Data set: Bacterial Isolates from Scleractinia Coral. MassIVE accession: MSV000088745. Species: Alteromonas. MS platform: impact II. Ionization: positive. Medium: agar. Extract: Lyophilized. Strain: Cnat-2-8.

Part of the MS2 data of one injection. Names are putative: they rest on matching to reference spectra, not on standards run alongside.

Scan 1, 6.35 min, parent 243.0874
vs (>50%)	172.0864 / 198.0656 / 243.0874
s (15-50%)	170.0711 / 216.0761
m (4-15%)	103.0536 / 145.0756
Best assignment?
lumichrome, C12H10N4O2, [M+H]+, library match (level 2). SMILES Cc1cc2nc3[nH]c(=O)[nH]c(=O)c3nc2cc1C. (Organoheterocyclic compounds > Pteridines and derivatives).
Peak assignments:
  m/z 103.0536 C8H7+
  m/z 145.0756 C9H9N2+ (loss of C3H2N2O2)
  m/z 170.0711 C10H8N3+ (loss of C2H3NO2)
  m/z 172.0864 C10H10N3+ (loss of C2HNO2)
  m/z 198.0656 C11H8N3O+ (loss of CH3NO)
  m/z 216.0761 C11H10N3O2+ (loss of HCN)
  m/z 243.0874 precursor

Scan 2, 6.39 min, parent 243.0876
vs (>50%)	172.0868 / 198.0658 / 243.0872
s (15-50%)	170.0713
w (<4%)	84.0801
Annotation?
lumichrome, Cc1cc2nc3[nH]c(=O)[nH]c(=O)c3nc2cc1C; C12H10N4O2, [M+H]+. No standard was run. Likely class: Pteridines and derivatives.
Peak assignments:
  m/z 170.0713 C10H8N3+ (loss of C2H3NO2)
  m/z 172.0868 C10H10N3+ (loss of C2HNO2)
  m/z 198.0658 C11H8N3O+ (loss of CH3NO)
  m/z 243.0872 precursor
Structure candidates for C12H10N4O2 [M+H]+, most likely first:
  93% lumichrome, Cc1cc2nc3[nH]c(=O)[nH]c(=O)c3nc2cc1C
  7% none of these

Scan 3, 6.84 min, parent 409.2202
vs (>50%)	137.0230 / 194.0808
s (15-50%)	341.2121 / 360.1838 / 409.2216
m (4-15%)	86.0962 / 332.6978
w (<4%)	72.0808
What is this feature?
Not annotated.
